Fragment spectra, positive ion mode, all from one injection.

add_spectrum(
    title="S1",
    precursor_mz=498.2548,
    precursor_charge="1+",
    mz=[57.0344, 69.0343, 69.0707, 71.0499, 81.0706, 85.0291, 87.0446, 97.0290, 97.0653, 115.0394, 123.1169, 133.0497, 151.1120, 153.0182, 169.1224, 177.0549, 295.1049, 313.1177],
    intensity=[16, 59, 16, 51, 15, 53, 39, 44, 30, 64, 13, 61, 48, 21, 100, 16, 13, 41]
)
Ion C21H40NO12+, likely [M+NH4]+ of C21H36O12; structure open. Collision energy 27.5.
Fragment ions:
  57.0344 C3H5O+
  69.0343 C4H5O+
  69.0707 C5H9+
  71.0499 C4H7O+
  81.0706 C6H9+
  85.0291 C4H5O2+
  87.0446 C4H7O2+
  97.0290 C5H5O2+
  97.0653 C6H9O+
  115.0394 C5H7O3+
  123.1169 C9H15+
  133.0497 C5H9O4+
  151.1120 C10H15O+
  153.0182 C7H5O4+
  169.1224 C10H17O2+
  177.0549 C10H9O3+

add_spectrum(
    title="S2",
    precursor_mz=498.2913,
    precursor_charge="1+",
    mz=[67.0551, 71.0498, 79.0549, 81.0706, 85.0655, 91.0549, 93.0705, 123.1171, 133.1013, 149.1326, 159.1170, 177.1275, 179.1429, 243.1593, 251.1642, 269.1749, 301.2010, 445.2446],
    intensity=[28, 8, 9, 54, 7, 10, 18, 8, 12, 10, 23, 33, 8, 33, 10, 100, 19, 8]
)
Ion C22H44NO11+, likely [M+NH4]+ of C22H40O11; structure open. Collision energy 27.5.
Fragment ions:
  67.0551 C5H7+
  71.0498 C4H7O+
  79.0549 C6H7+
  81.0706 C6H9+
  85.0655 C5H9O+
  91.0549 C7H7+
  93.0705 C7H9+
  123.1171 C9H15+
  133.1013 C10H13+
  149.1326 C11H17+
  159.1170 C12H15+
  177.1275 C12H17O+
  179.1429 C12H19O+
  243.1593 C13H23O4+
  251.1642 C15H23O3+
  269.1749 C15H25O4+
  301.2010 C16H29O5+
  445.2446 C22H37O9+

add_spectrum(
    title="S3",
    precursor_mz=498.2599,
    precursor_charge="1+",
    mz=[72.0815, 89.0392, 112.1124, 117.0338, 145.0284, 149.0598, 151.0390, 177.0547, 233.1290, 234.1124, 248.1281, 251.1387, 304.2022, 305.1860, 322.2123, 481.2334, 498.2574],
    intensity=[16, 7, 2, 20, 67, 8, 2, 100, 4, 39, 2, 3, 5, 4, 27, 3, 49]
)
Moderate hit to Di-feruloyl-spermidine, c1(O)ccc(C=CC(=O)NCCCNCCCCNC(=O)C=Cc2ccc(O)c(OC)c2)cc1OC; C27H35N3O6 as [M+H]+. The formula is firmer than the structure. Collision energy 27.5.
Fragment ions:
  145.0284 C9H5O2+
  177.0547 C10H9O3+
  234.1124 C13H16NO3+
  305.1860 C17H25N2O3+
  322.2123 C17H28N3O3+
  498.2574 precursor

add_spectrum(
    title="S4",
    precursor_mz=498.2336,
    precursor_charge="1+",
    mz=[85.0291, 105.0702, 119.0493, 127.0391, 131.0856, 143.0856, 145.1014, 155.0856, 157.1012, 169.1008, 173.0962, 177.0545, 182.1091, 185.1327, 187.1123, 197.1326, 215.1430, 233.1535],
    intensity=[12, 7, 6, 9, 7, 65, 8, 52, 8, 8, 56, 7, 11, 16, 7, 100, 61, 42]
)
Ion C24H36NO10+, likely [M+NH4]+ of C24H32O10; structure open. Collision energy 27.5.
Fragment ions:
  85.0291 C4H5O2+
  105.0702 C8H9+
  119.0493 C8H7O+
  127.0391 C6H7O3+
  131.0856 C10H11+
  143.0856 C11H11+
  145.1014 C11H13+
  155.0856 C12H11+
  157.1012 C12H13+
  169.1008 C13H13+
  173.0962 C12H13O+
  177.0545 C10H9O3+
  182.1091 C14H14+•
  185.1327 C14H17+
  187.1123 C13H15O+
  197.1326 C15H17+
  215.1430 C15H19O+
  233.1535 C15H21O2+

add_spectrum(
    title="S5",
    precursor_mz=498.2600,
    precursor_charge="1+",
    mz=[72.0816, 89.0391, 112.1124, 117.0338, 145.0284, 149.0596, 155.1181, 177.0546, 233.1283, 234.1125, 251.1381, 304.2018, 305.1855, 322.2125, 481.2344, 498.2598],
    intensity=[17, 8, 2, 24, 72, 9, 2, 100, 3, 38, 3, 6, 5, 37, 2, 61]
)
[M+H]+ of C27H35N3O6. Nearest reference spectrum Di-feruloyl-spermidine, COc1cc(C=CC(=O)NCCCCNCCCNC(=O)C=Cc2ccc(O)c(OC)c2)ccc1O; the fit is partial, so an isomer is as likely. Collision energy 27.5.
Fragment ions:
  145.0284 C9H5O2+
  177.0546 C10H9O3+
  234.1125 C13H16NO3+
  305.1855 C17H25N2O3+
  322.2125 C17H28N3O3+
  498.2598 precursor

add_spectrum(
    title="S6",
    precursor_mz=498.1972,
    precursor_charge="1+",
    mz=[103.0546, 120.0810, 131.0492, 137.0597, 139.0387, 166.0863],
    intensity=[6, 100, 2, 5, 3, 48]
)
Composition C23H32NO11+; not identified further. Collision energy 27.5.
Fragment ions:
  103.0546 C8H7+
  120.0810 C8H10N+
  137.0597 C8H9O2+
  166.0863 C9H12NO2+

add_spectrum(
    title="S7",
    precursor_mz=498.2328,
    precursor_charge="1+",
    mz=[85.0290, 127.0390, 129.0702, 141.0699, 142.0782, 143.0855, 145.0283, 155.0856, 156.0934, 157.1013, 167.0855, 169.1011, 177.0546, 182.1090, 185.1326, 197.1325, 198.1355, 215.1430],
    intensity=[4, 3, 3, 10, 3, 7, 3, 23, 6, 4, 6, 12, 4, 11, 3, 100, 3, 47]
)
Ion C24H36NO10+, likely [M+NH4]+ of C24H32O10; structure open. Collision energy 27.5.
Fragment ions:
  141.0699 C11H9+
  143.0855 C11H11+
  155.0856 C12H11+
  167.0855 C13H11+
  169.1011 C13H13+
  177.0546 C10H9O3+
  182.1090 C14H14+•
  197.1325 C15H17+
  215.1430 C15H19O+

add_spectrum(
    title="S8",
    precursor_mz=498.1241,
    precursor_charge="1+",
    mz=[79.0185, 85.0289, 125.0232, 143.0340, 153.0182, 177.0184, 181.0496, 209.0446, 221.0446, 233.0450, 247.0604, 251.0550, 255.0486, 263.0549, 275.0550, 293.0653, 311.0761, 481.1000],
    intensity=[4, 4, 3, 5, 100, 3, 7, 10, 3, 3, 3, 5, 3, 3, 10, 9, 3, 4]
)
Formula only (level 4): C21H20O13, [M+NH4]+. Collision energy 27.5.
Fragment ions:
  79.0185 C5H3O+
  85.0289 C4H5O2+
  143.0340 C6H7O4+
  153.0182 C7H5O4+
  181.0496 C9H9O4+
  209.0446 C10H9O5+
  251.0550 C12H11O6+
  275.0550 C14H11O6+
  293.0653 C14H13O7+

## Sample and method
Study organism: Ardisia japonica
Acquired on: Q Exactive
Study: Reference metabolome of Ardisia japonica, several tissues, redundant spectra removed
